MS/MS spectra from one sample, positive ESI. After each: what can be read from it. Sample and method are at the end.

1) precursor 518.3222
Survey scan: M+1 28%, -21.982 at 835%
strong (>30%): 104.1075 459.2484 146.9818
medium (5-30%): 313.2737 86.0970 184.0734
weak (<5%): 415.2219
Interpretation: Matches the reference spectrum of LPC 16:0: C24H50NO7P, ion [M+Na]+. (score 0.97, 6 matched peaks). tR 487 s. Collision energy 30.

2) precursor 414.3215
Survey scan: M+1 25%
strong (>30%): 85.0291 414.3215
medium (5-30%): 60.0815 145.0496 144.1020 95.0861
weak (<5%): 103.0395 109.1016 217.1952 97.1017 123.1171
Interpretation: [M+H]+ of CAR 16:1;O, C23H43NO5 (rule-based lipid annotation). tR 488 s. Collision energy 30.

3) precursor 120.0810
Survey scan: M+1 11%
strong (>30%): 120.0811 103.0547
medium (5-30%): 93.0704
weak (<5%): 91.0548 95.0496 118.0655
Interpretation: The ion is C8H10N+. Possibly formed in the source. tR 488 s. Collision energy 30.

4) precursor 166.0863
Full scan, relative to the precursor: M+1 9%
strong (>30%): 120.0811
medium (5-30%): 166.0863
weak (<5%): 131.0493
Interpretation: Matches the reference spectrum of Phenylalanine. Formula C9H11NO2, ion [M+H]+, structure NC(Cc1ccccc1)C(=O)O. tR 489 s. Collision energy 30.

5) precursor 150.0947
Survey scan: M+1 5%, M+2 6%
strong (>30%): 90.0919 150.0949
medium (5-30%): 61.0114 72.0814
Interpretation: C6H16NOS+; most likely C6H15NOS as [M+H]+. No structure assigned. tR 489 s. Collision energy 30.
Possible structures for C6H15NOS [M+H]+ (probability): 2-[ethyl(2-sulfanylethyl)amino]ethanol, CCN(CCO)CCS: 0.10 | 3-(2-sulfanylethylamino)butan-2-ol, CC(O)C(C)NCCS: 0.04 | other: 0.86

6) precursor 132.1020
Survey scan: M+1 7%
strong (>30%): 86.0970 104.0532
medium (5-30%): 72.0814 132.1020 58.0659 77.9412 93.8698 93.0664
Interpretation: C6H14NO2+; most likely C6H13NO2 as [M+H]+. No structure assigned. Likely class: Carboxylic acids and derivatives. tR 489 s. Collision energy 30.
Possible structures for C6H13NO2 [M+H]+ (probability): Leucine, CC(C)CC(N)C(=O)O: 0.32 | Isoleucine, CCC(C)C(N)C(=O)O: 0.15 | other: 0.53

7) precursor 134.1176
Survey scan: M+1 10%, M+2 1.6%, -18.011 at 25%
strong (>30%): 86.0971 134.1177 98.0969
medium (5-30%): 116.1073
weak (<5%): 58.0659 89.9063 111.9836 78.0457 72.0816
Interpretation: C6H16NO2+; most likely C6H15NO2 as [M+H]+. No structure assigned. tR 490 s. Collision energy 30.
Possible structures for C6H15NO2 [M+H]+ (probability): Diisopropanolamine, CC(O)CNCC(C)O: 0.09 | 2-(propylamino)propane-1,1-diol, CCCNC(C)C(O)O: 0.03 | other: 0.88

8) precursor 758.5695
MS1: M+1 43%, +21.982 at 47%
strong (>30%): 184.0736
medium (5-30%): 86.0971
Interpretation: Lipid PC 34:2 (C42H80NO8P, [M+H]+); chains and positions are not fixed. tR 490 s. Collision energy 30.

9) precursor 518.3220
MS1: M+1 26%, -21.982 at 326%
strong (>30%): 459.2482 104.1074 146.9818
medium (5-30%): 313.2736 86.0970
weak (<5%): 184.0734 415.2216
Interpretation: C24H50NO7P, seen as [M+Na]+: LPC 16:0. The spectrum gives chain length, not branching or attachment site. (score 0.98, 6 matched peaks). tR 491 s. Collision energy 30.

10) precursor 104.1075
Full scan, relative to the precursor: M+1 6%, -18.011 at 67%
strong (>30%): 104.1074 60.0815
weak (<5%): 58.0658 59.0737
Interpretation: Choline, C[N+](C)(C)CCO; C5H14NO, [M]+. No standard was run. Likely class: Organonitrogen compounds. tR 491 s. Collision energy 30.
Possible structures for C5H14NO [M]+ (probability): Choline, C[N+](C)(C)CCO: 0.93 | other: 0.07

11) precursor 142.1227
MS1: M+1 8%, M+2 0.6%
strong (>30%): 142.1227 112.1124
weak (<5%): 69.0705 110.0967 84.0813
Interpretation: The ion is C8H16NO+. tR 491 s. Collision energy 30.

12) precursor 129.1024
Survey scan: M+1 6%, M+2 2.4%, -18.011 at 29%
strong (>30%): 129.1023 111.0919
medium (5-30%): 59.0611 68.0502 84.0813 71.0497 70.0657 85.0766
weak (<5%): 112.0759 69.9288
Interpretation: C6H13N2O+; most likely C6H12N2O as [M+H]+. No structure assigned. tR 491 s. Collision energy 30.

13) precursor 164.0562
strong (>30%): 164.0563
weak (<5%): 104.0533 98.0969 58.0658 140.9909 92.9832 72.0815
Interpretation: Ion C6H14NS2+; neutral C6H13NS2, RDBE 1; structure open. tR 491 s. Collision energy 30.

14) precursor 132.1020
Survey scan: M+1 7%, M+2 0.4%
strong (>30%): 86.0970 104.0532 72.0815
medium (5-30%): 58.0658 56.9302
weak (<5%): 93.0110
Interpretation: The ion is C6H14NO2+. tR 493 s. Collision energy 30.
Possible structures for C6H13NO2 [M+H]+ (probability): 2-(propylamino)propanoic acid, CCCNC(C)C(=O)O: 0.09 | Norleucine, CCCCC(N)C(=O)O: 0.05 | N-Me-Nva-OH.HCl, CCCC(NC)C(=O)O: 0.04 | other: 0.82

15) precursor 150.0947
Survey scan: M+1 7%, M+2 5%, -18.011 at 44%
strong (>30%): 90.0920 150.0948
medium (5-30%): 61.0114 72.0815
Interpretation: C6H16NOS+; most likely C6H15NOS as [M+H]+. No structure assigned. tR 493 s. Collision energy 30.
Possible structures for C6H15NOS [M+H]+ (probability): 2-[ethyl(2-sulfanylethyl)amino]ethanol, CCN(CCO)CCS: 0.10 | 3-(2-sulfanylethylamino)butan-2-ol, CC(O)C(C)NCCS: 0.04 | other: 0.86

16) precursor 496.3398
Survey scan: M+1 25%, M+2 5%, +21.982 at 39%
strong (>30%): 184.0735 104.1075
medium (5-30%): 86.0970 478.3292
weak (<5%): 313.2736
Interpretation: lysophosphatidylcholine; LPC 16:0; C24H50NO7P; [M+H]+. tR 493 s. Collision energy 30.

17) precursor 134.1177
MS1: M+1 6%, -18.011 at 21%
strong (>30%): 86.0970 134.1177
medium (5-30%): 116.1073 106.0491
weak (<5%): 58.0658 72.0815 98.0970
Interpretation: The ion is C6H16NO2+. tR 494 s. Collision energy 30.

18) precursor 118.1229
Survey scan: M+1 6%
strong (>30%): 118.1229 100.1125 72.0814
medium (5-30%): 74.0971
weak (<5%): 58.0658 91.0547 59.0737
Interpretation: N,N-Diethylethanolamine, CCN(CC)CCO or a close isomer (C6H15NO, [M+H]+). tR 494 s. Collision energy 30.
Possible structures for C6H15NO [M+H]+ (probability): N,N-Diethylethanolamine, CCN(CC)CCO: 0.48 | other: 0.52

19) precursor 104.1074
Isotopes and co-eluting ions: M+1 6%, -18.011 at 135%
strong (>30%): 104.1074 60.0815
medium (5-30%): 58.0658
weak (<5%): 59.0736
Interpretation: Choline, C[N+](C)(C)CCO; C5H14NO, [M]+. No standard was run. Likely class: Organonitrogen compounds. tR 495 s. Collision energy 30.
Possible structures for C5H14NO [M]+ (probability): Choline, C[N+](C)(C)CCO: 0.93 | other: 0.07

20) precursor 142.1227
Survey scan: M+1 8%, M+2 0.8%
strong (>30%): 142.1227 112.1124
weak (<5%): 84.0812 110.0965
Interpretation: The ion is C8H16NO+. tR 495 s. Collision energy 30.

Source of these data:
Organism: Mus musculus
Mass spectrometer: Thermo Q Exactive HF-X Orbitrap
Method: HILIC positive mode
Extract: acetonitrile/methanol/water 4/4/2
Genotype: hepatic Pptc7 knockout
Treatment: fasting 18 h
Material: Liver
Sample: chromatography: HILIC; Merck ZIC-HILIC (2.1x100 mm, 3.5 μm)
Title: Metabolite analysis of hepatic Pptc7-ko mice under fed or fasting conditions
